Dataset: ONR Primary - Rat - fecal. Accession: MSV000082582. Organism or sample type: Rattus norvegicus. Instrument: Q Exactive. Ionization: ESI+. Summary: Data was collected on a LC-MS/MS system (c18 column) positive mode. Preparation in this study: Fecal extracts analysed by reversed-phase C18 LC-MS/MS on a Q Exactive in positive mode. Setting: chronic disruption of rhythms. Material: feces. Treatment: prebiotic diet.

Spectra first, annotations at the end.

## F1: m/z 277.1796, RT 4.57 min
**High [50-100%]** 123.0806 [C8H11O+] / 231.1748 [C16H23O+ loss of CH2O2] / 277.1801 [C17H25O3+ precursor]
**Mid [10-50%]** 97.0650 [C6H9O+] / 109.0650 [C7H9O+] / 121.1013 [C9H13+] / 139.1120 [C9H15O+] / 173.1328 [C13H17+] / 213.1644 [C16H21+ loss of CH2O2 + H2O]
**Low [0-10%]** 79.0547 [C6H7+] / 81.0701 [C6H9+] / 93.0700 [C7H9+] / 95.0856 [C7H11+] / 105.0701 [C8H9+] / 107.0493 [C7H7O+] / 107.0857 [C8H11+] / 109.1015 [C8H13+] / 111.0806 [C7H11O+] / 119.0858 [C9H11+] / 121.0648 [C8H9O+] / 123.1168 [C9H15+] / 124.0842 / 131.0856 [C10H11+] / 133.1014 [C10H13+] / 135.1166 [C10H15+] / 145.1016 [C11H13+] / 147.1173 [C11H15+] / 149.0965 [C10H13O+] / 149.1326 [C11H17+] / 157.1016 [C12H13+] / 161.1328 [C12H17+] / 167.1069 [C10H15O2+] / 171.1172 [C13H15+] / 203.1440 [C14H19O+ loss of C3H6O2] / 232.1783 / 259.1692 [C17H23O2+ loss of H2O]
## F2: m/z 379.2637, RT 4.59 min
**High [50-100%]** 267.1746 [C19H23O+] / 379.2624 [C26H35O2+ precursor]
**Mid [10-50%]** 109.1012 [C8H13+] / 121.1014 [C9H13+] / 139.1116 [C9H15O+] / 181.1016 [C14H13+] / 195.1175 [C15H15+] / 199.1487 [C15H19+] / 227.1427 [C16H19O+] / 237.1644 [C18H21+] / 251.1805 [C19H23+] / 253.1591 [C18H21O+] / 269.1899 [C19H25O+] / 270.1937 / 278.2028 [C21H26+•] / 281.1911 [C20H25O+ loss of C6H10O] / 295.2058 [C21H27O+ loss of C5H8O] / 315.1967 / 337.1777 / 338.1814 / 349.2532 [C25H33O+ loss of CH2O] / 355.1898 / 361.2529 [C26H33O+ loss of H2O]
**Low [0-10%]** 79.0545 [C6H7+] / 81.0702 [C6H9+] / 95.0855 [C7H11+] / 145.1012 [C11H13+] / 147.1173 [C11H15+] / 157.1025 / 169.1025 / 171.1164 [C13H15+] / 209.1326 [C16H17+] / 241.1582 [C17H21O+] / 279.1749 [C20H23O+] / 305.1905 [C22H25O+ loss of C4H10O] / 356.1936
## F3: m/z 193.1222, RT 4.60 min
**High [50-100%]** 119.0857 [C9H11+ loss of C3H6O2] / 147.1170 [C11H15+ loss of CH2O2]
**Mid [10-50%]** 58.0657 / 105.0702 [C8H9+ loss of C4H8O2] / 135.0442 [C8H7O2+ loss of C4H10] / 193.1224 [C12H17O2+ precursor]
**Low [0-10%]** 91.0542 [C7H7+] / 93.0701 [C7H9+] / 111.9682 / 120.0890 / 133.0647 / 133.1013 [C10H13+ loss of C2H4O2] / 135.0805 / 137.0960 / 148.1203 / 175.1121 [C12H15O+ loss of H2O] / 175.1488
## F4: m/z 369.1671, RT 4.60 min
**High [50-100%]** 351.1572 [C20H24NaO4+ loss of H2O] / 369.1678 [C20H26NaO5+ precursor]
**Mid [10-50%]** 283.1691 [C19H23O2+ loss of CH3NaO3] / 351.2250
**Low [0-10%]** 81.0702 / 95.0856 / 107.0856 / 119.0856 / 157.1014 / 159.1168 / 185.1327 / 237.1638 [C18H21+] / 315.1962 / 329.1748 / 341.2490 / 352.1618
## F5: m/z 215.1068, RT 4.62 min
**High [50-100%]** 105.0701 [C8H9+] / 137.0599 [C8H9O2+ loss of C6H6]
**Mid [10-50%]** 215.1072 [C14H15O2+ precursor]
**Low [0-10%]** 56.9654 / 81.0702 / 91.0543 [C7H7+] / 106.0735 / 109.0650 [C7H9O+] / 123.0443 / 138.0636 / 172.0828 / 181.0884
## F6: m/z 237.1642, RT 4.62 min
**High [50-100%]** 237.1655 [C18H21+ precursor]
**Mid [10-50%]** 181.0871 / 181.1015 [C14H13+ loss of C4H8] / 195.1171 [C15H15+ loss of C3H6] / 203.0833 / 221.1329 [C17H17+ loss of CH4] / 222.1384
**Low [0-10%]** 56.9654 / 91.0543 [C7H7+] / 95.0855 [C7H11+] / 131.0850 [C10H11+] / 167.0860 [C13H11+ loss of C5H10] / 178.8381 / 207.1159 / 219.1380 / 229.7622
## F7: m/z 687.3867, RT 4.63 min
**High [50-100%]** 355.1887 [C20H28NaO4+]
**Mid [10-50%]** 337.1776 [C20H26NaO3+] / 356.1927
**Low [0-10%]** 338.1825
## F8: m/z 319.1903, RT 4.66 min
**High [50-100%]** 165.0915 [C10H13O2+] / 203.1071 [C13H15O2+] / 301.1802 [C19H25O3+ loss of H2O]
**Mid [10-50%]** 55.0548 [C4H7+] / 81.0702 [C6H9+] / 93.0700 [C7H9+] / 95.0858 [C7H11+] / 97.1013 [C7H13+] / 109.1013 [C8H13+] / 121.1016 [C9H13+] / 133.1009 [C10H13+] / 137.0967 [C9H13O+] / 147.1172 [C11H15+] / 149.0966 [C10H13O+] / 177.0915 [C11H13O2+] / 189.0915 [C12H13O2+] / 191.1068 [C12H15O2+] / 193.1226 [C12H17O2+] / 199.1487 [C15H19+] / 205.1227 [C13H17O2+] / 213.1648 [C16H21+] / 217.1596 [C15H21O+] / 255.2116 / 263.1648 [C16H23O3+ loss of C3H4O] / 273.2215 / 301.2168 / 319.1902 [C19H27O4+ precursor]
**Low [0-10%]** 69.0704 [C5H9+] / 107.0855 [C8H11+] / 123.1174 [C9H15+] / 131.0858 [C10H11+] / 135.1171 [C10H15+] / 157.1015 [C12H13+] / 175.1111 [C12H15O+] / 219.1014 [C13H15O3+] / 273.1876
## F9: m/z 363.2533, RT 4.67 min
**High [50-100%]** 253.1955 [C19H25+] / 327.2325 [C22H31O2+ loss of 2 H2O] / 345.2432 [C22H33O3+ loss of H2O]
**Mid [10-50%]** 81.0702 [C6H9+] / 93.0702 [C7H9+] / 95.0857 [C7H11+] / 105.0700 [C8H9+] / 107.0858 [C8H11+] / 121.1014 [C9H13+] / 131.0860 [C10H11+] / 133.1018 [C10H13+] / 135.1168 [C10H15+] / 145.1013 [C11H13+] / 147.1170 [C11H15+] / 157.1010 [C12H13+] / 159.1172 [C12H15+] / 161.1328 [C12H17+] / 165.0915 [C10H13O2+] / 171.1164 [C13H15+] / 173.1333 [C13H17+] / 271.2054 [C19H27O+ loss of C3H8O3] / 281.2268 [C21H29+ loss of CH6O4] / 299.2368 [C21H31O+ loss of CH2O2 + H2O] / 309.2211 [C22H29O+ loss of 3 H2O] / 363.2548 [C22H35O4+ precursor]
**Low [0-10%]** 67.0548 [C5H7+] / 91.0543 [C7H7+] / 109.1014 [C8H13+] / 167.1070 [C10H15O2+] / 199.1485 [C15H19+] / 225.1651 / 237.0924 / 251.1803 [C19H23+] / 291.2102 [C22H27+ loss of H8O4] / 328.2343 / 346.2460
## F10: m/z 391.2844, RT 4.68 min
**High [50-100%]** 159.1171 [C12H15+] / 355.2637 [C24H35O2+ loss of 2 H2O]
**Mid [10-50%]** 81.0702 [C6H9+] / 95.0857 [C7H11+] / 105.0701 [C8H9+] / 107.0857 [C8H11+] / 131.0857 [C10H11+] / 133.1014 [C10H13+] / 135.1169 [C10H15+] / 145.1013 [C11H13+] / 147.1170 [C11H15+] / 161.1328 [C12H17+] / 173.1328 [C13H17+] / 199.1484 [C15H19+] / 213.1638 [C16H21+] / 319.2420 [C24H31+ loss of H8O4] / 337.2528 [C24H33O+ loss of 3 H2O] / 356.2669 / 373.2745 [C24H37O3+ loss of H2O]
**Low [0-10%]** 67.0547 [C5H7+] / 93.0701 [C7H9+] / 99.0444 [C5H7O2+] / 101.0599 [C5H9O2+] / 109.1014 [C8H13+] / 119.0856 [C9H11+] / 121.1014 [C9H13+] / 149.1328 [C11H17+] / 157.1017 [C12H13+] / 175.1482 [C13H19+] / 177.1279 [C12H17O+] / 185.1329 [C14H17+] / 187.1487 [C14H19+] / 195.1383 [C12H19O2+] / 207.1378 [C13H19O2+] / 374.2776 / 391.2860 [C24H39O4+ precursor]
## F11: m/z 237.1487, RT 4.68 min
**High [50-100%]** 237.1482 [C14H21O3+ precursor]
**Mid [10-50%]** 135.0814 [C9H11O+] / 177.1278 [C12H17O+ loss of C2H4O2] / 181.0871 [C10H13O3+ loss of C4H8] / 194.0781 / 195.1380 [C12H19O2+ loss of C2H2O]
**Low [0-10%]** 55.0550 [C4H7+] / 56.9655 / 71.0860 [C5H11+] / 81.0703 [C6H9+] / 93.0705 [C7H9+] / 95.0858 [C7H11+] / 107.0859 [C8H11+] / 109.1016 [C8H13+] / 125.0591 [C7H9O2+] / 151.0556 / 159.1178 [C12H15+ loss of C2H6O3] / 173.1328 [C13H17+ loss of CH2O2 + H2O] / 185.0726 / 191.1436 [C13H19O+ loss of CH2O2] / 192.1515 [C13H20O+•] / 195.1222 / 200.8164 / 201.1277 [C14H17O+ loss of 2 H2O] / 209.1544 [C13H21O2+ loss of CO] / 219.1389 [C14H19O2+ loss of H2O]
## F12: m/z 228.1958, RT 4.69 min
**High [50-100%]** 95.0857 [C7H11+] / 109.1013 [C8H13+] / 175.1483 [C13H19+ loss of 2 H2O + NH3]
**Mid [10-50%]** 55.0548 [C4H7+] / 67.0546 [C5H7+] / 69.0705 [C5H9+] / 81.0701 [C6H9+] / 83.0858 [C6H11+] / 93.0701 [C7H9+] / 97.1014 [C7H13+] / 133.1014 [C10H13+ loss of C3H13NO2] / 147.1168 [C11H15+ loss of C2H11NO2] / 193.1593 [C13H21O+ loss of H2O + NH3] / 210.1847 [C13H24NO+ loss of H2O]
**Low [0-10%]** 71.0495 / 79.0547 [C6H7+] / 85.0648 [C5H9O+] / 91.0543 [C7H7+] / 91.9094 / 91.9144 / 105.0337 / 105.0703 [C8H9+] / 107.0855 [C8H11+] / 111.0802 [C7H11O+] / 119.0856 [C9H11+] / 121.1013 / 123.1173 [C9H15+] / 131.0858 / 137.0956 / 149.1329 [C11H17+ loss of C2H9NO2] / 151.1478 [C11H19+ loss of C2H7NO2] / 165.0661 / 173.1331 / 211.1680 / 212.0660 / 228.1960 [C13H26NO2+ precursor]
## F13: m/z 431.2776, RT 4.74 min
**High [50-100%]** 431.2782 [C24H40NaO5+ precursor]
**Mid [10-50%]** 95.0856 [C7H11+]
**Low [0-10%]** 69.0704 [C5H9+] / 81.0702 [C6H9+] / 83.0856 [C6H11+] / 85.0650 [C5H9O+] / 91.9111 / 93.0703 [C7H9+] / 107.0856 [C8H11+] / 109.1013 [C8H13+] / 113.0959 [C7H13O+] / 119.0854 [C9H11+] / 121.1014 [C9H13+] / 133.1014 [C10H13+] / 135.1178 [C10H15+] / 145.1014 [C11H13+] / 147.1166 [C11H15+] / 156.1133 / 159.1169 [C12H15+] / 161.1331 [C12H17+] / 165.0921 [C10H13O2+] / 175.1486 [C13H19+] / 201.1638 [C15H21+] / 255.2106 [C19H27+] / 413.3076 / 423.3117
## F14: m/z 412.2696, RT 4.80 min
**High [50-100%]** 294.2427 [C18H32NO2+]
**Mid [10-50%]** 95.0857 [C7H11+] / 247.2064 [C17H27O+] / 276.2320 [C18H30NO+] / 282.2427 [C17H32NO2+] / 364.2475 [C21H34NO4+ loss of CH4O2]
**Low [0-10%]** 67.0547 [C5H7+] / 69.0705 / 79.0544 / 81.0703 [C6H9+] / 93.0701 [C7H9+] / 100.0394 / 101.0233 / 105.0700 / 107.0857 [C8H11+] / 109.1014 [C8H13+] / 119.0863 / 121.1013 [C9H13+] / 123.1171 [C9H15+] / 135.1169 / 145.1017 / 147.1169 / 157.1014 / 159.1167 / 161.1325 / 185.1312 / 213.1655 / 252.1866 / 264.2314 / 294.2095 / 295.2466 / 331.1730 / 371.1844 / 394.2585
## F15: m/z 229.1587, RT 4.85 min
**High [50-100%]** 171.1173 [C13H15+ loss of C3H6O]
**Mid [10-50%]** 229.1590 [C16H21O+ precursor]
**Low [0-10%]** 65.0257 / 95.0860 [C7H11+] / 116.0694 / 131.0863 [C10H11+ loss of C6H10O] / 143.0859 / 147.0809 [C10H11O+ loss of C6H10] / 153.1963 / 172.1208
## F16: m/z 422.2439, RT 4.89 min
**High [50-100%]** 130.0654 [C9H8N+]
**Mid [10-50%]** 168.1023 [C9H14NO2+] / 180.1025 [C10H14NO2+] / 293.1856 [C16H25N2O3+]
**Low [0-10%]** 108.0809 [C7H10N+] / 131.0690 / 405.2626
## F17: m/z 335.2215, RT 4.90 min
**High [50-100%]** 317.2114 [C20H29O3+ loss of H2O]
**Mid [10-50%]** 109.1016 [C8H13+] / 121.1012 [C9H13+] / 145.1020 [C11H13+] / 147.1178 [C11H15+] / 149.0961 [C10H13O+] / 159.1173 [C12H15+] / 173.1326 [C13H17+] / 271.2059 [C19H27O+ loss of CH2O2 + H2O] / 281.2273 / 317.1779 / 335.2198 [C20H31O4+ precursor]
**Low [0-10%]** 51.0355 / 81.0701 [C6H9+] / 105.0699 [C8H9+] / 107.0860 [C8H11+] / 133.1013 [C10H13+] / 135.1171 [C10H15+] / 146.1321 / 151.1119 [C10H15O+] / 157.0663 / 160.1210 / 161.1327 [C12H17+] / 163.1489 [C12H19+] / 171.1167 [C13H15+] / 174.1367 / 215.1444 / 225.1629 / 243.2121 / 299.2382
## F18: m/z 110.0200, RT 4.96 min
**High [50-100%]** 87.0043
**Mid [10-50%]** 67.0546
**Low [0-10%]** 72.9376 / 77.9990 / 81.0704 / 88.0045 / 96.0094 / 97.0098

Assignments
F1 (277.1796): Ion C17H25O3+, likely [M+H]+ of C17H24O3; structure open.
Chance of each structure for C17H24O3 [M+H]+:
- 13-Keto-8(14)-Podocarpen-18-oic acid, CC1(C(=O)O)CCCC2(C)C3CCC(=O)C=C3CCC12 (41%)
- CC1(C(=O)O)CCC2C(CCC3=CC(=O)CCC32C)C1 (4%)
- CC(C)=C1CC(C)(C(=O)O)C23CCCC12CC(=O)CC3 (3%)
- other (52%)
F2 (379.2637): The ion is best explained as C26H35O2+.
F3 (193.1222): Ion C12H17O2+, likely [M+H]+ of C12H16O2; structure open.
F4 (369.1671): Ion C20H26NaO5+, likely [M+Na]+ of C20H26O5; structure open.
F5 (215.1068): Composition C14H15O2+; not identified further.
F6 (237.1642): Composition C18H21+; not identified further.
F7 (687.3867): Composition C40H56NaO8+; not identified further.
F8 (319.1903): Composition C19H27O4+; not identified further.
F9 (363.2533): Ion C22H35O4+, likely [M+H]+ of C22H34O4; structure open. Class: Steroids and steroid derivatives.
Chance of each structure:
- Dinorhyocholic acid, CC(C(=O)O)C1CCC2C3C(O)C(O)C4CC(O)CCC4(C)C3CCC12C as [M+H-H2O]+ (12%)
- CC1C(=O)OC2CC3C4CCC5CC(O)C(O)CC5(C)C4CCC3(C)C21 as [M+H]+ (9%)
- CC(C(=O)O)C1CCC2C3CCC4CC(O)CCC4(C)C3C(=O)CC12C as [M+H]+ (8%)
- Dinoravicholic acid, CC(C(=O)O)C1C(O)CC2C3C(O)CC4CC(O)CCC4(C)C3CCC21C as [M+H-H2O]+ (7%)
- other (64%)
F10 (391.2844): Ion C24H39O4+, likely [M+H]+ of C24H38O4; structure open. Class: Steroids and steroid derivatives.
Chance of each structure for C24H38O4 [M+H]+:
- CC(CCC(=O)O)C1CCC2C3CC(=O)C4CC(O)CCC4(C)C3CCC12C (9%)
- 3beta,7beta-Dihydroxychol-5-en-24-oic Acid, CC(CCC(=O)O)C1CCC2C3C(O)C=C4CC(O)CCC4(C)C3CCC12C (5%)
- other (86%)
F11 (237.1487): Composition C14H21O3+; not identified further. May be an in-source fragment.
F12 (228.1958): Composition C13H26NO2+; not identified further. Class: Fatty Acyls.
F13 (431.2776): Ion C24H40NaO5+, likely [M+Na]+ of C24H40O5; structure open. Class: Steroids and steroid derivatives.
F14 (412.2696): Composition C22H38NO6+; not identified further.
F15 (229.1587): Composition C16H21O+; not identified further.
F16 (422.2439): Ion C25H32N3O3+, likely [M+H]+ of C25H31N3O3; structure open.
F17 (335.2215): Composition C20H31O4+; not identified further.
F18 (110.0200): No confident match or formula.
